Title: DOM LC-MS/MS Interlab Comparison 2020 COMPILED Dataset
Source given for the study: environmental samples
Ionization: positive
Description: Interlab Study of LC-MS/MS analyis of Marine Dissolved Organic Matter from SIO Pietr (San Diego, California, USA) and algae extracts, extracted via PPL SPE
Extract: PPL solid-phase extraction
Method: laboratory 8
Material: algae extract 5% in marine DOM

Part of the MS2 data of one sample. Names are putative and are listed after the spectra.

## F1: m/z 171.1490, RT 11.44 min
- LARGE (above 10% of base peak): 72.0450 [C3H6NO+], 89.0714 [C3H9N2O+], 171.1491 [precursor]
- SMALL (below 10%): 83.0861 [C6H11+]
## F2: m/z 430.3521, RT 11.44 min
- LARGE (above 10% of base peak): 67.0549 [C5H7+], 69.0705 [C5H9+], 81.0704 [C6H9+], 83.0861 [C6H11+], 95.0860 [C7H11+], 97.1017 [C7H13+], 109.1015 [C8H13+], 111.0445 [C6H7O2+], 111.1172 [C8H15+], 121.1013 [C9H13+], 123.1169 [C9H15+], 127.0754 [C7H11O2+], 133.1014 [C10H13+], 135.1168 [C10H15+], 137.1324 [C10H17+], 147.1168 [C11H15+], 149.1324 [C11H17+], 151.1482 [C11H19+], 163.1483 [C12H19+], 203.1792 [C15H23+], 207.1745 [C14H23O+], 215.8572, 215.8704, 269.1747, 285.2577 [C21H33+], 293.2470, 303.2679 [C21H35O+], 305.2835 [C21H37O+], 313.2522 [C22H33O+], 321.2781, 331.2628 [C22H35O2+], 335.2941 [C22H39O2+], 349.2735 [C22H37O3+], 363.2892 [C23H39O3+], 367.2843 [C22H39O4+], 381.2996 [C23H41O4+]
## F3: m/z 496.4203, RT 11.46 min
- LARGE (above 10% of base peak): 89.0602, 133.0860, 177.1119, 283.1749 [C12H27O7+]
- SMALL (below 10%): 57.0707 [C4H9+], 71.0862, 74.0971, 95.0860, 130.0864, 195.1229, 217.2696, 239.1481
## F4: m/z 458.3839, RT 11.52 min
- LARGE (above 10% of base peak): 57.0706 [C4H9+], 69.0705 [C5H9+], 71.0861 [C5H11+], 81.0704 [C6H9+], 83.0861 [C6H11+], 92.8714, 95.0860 [C7H11+], 97.1016 [C7H13+], 107.0854 [C8H11+], 109.1015 [C8H13+], 111.1171 [C8H15+], 121.1014 [C9H13+], 123.1171 [C9H15+], 125.1326 [C9H17+], 133.1015 [C10H13+], 135.1169 [C10H15+], 137.1325 [C10H17+], 147.1168 [C11H15+], 151.1482 [C11H19+], 165.1636 [C12H21+], 183.1377 [C11H19O2+], 185.1531 [C11H21O2+], 191.1791 [C14H23+], 195.1387 [C12H19O2+], 237.1853 [C15H25O2+], 269.1593, 331.2996 [C23H39O+], 341.2854 [C24H37O+], 349.3102 [C23H41O2+], 359.2951 [C24H39O2+], 363.3253 [C24H43O2+], 373.3107 [C25H41O2+], 377.3058 [C24H41O3+], 391.3214 [C25H43O3+], 395.3165 [C24H43O4+], 409.3309 [C25H45O4+]
## F5: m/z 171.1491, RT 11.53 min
- LARGE (above 10% of base peak): 72.0450 [C3H6NO+], 89.0715 [C3H9N2O+], 171.1491 [precursor]
- SMALL (below 10%): 83.0861 [C6H11+]
## F6: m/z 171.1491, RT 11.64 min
- LARGE (above 10% of base peak): 72.0451 [C3H6NO+], 89.0715 [C3H9N2O+], 171.1491 [precursor]
- SMALL (below 10%): 55.0550, 83.0861 [C6H11+]
## F7: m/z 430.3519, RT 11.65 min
- LARGE (above 10% of base peak): 81.0705 [C6H9+], 95.0861 [C7H11+], 109.1017 [C8H13+], 111.0444 [C6H7O2+], 121.1016 [C9H13+], 220.9837, 221.0143, 321.2784, 331.2629 [C22H35O2+], 349.2736 [C22H37O3+], 363.2901 [C23H39O3+], 367.2839 [C22H39O4+], 381.2993
- SMALL (below 10%): 67.0549 [C5H7+], 69.0706 [C5H9+], 83.0862 [C6H11+], 97.1016 [C7H13+], 107.0859 [C8H11+], 111.1171, 119.0859 [C9H11+], 123.1173 [C9H15+], 135.1171 [C10H15+], 137.0964, 145.1014, 149.0963 [C10H13O+], 149.1324 [C11H17+], 153.0911 [C9H13O2+], 195.1017 [C11H15O3+], 221.0007, 221.0249, 227.1279 [C12H19O4+], 285.2567, 289.2526, 293.2836 [C20H37O+], 303.2682 [C21H35O+], 313.2530 [C22H33O+]
## F8: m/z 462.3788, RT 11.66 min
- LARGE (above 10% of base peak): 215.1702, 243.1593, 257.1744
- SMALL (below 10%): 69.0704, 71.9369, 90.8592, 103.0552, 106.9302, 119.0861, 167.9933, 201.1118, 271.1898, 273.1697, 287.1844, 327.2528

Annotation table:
F1 (171.1490): Ion C9H19N2O+, likely [M+H]+ of C9H18N2O; structure open.
Candidates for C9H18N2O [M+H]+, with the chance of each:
3-Cyclohexyl-1,1-dimethylurea, CN(C)C(=O)NC1CCCCC1: 28%
other: 72%
F2 (430.3521): Ion C24H48NO5+, likely [M+NH4]+ of C24H44O5; structure open.
F3 (496.4203): Ion C26H58NO7+, likely [M+NH4]+ of C26H54O7; structure open. Likely class: Organooxygen compounds.
Candidates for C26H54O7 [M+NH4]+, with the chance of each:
3,6,9,12,15,18-Hexaoxadotriacontan-1-ol, CCCCCCCCCCCCCCOCCOCCOCCOCCOCCOCCO: 30%
CCCCCCCCCCCCC(C)OCCOCCOCCOCCOCCOCCO (in silico): 7%
other: 63%
F4 (458.3839): Ion formula C26H52NO5+; adduct and structure open.
F5 (171.1491): Ion C9H19N2O+, likely [M+H]+ of C9H18N2O; structure open.
Candidates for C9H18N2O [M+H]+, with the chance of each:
3-Cyclohexyl-1,1-dimethylurea, CN(C)C(=O)NC1CCCCC1: 28%
other: 72%
F6 (171.1491): Ion C9H19N2O+, likely [M+H]+ of C9H18N2O; structure open.
Candidates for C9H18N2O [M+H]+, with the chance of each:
3-Cyclohexyl-1,1-dimethylurea, CN(C)C(=O)NC1CCCCC1: 28%
other: 72%
F7 (430.3519): Ion C24H48NO5+, likely [M+NH4]+ of C24H44O5; structure open.
Candidates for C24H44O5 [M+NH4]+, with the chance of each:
CCCCCCCCCCCCCCCCC1(OC)C=CC(CC(=O)OC)OO1: 17%
other: 83%
F8 (462.3788): Unassigned.
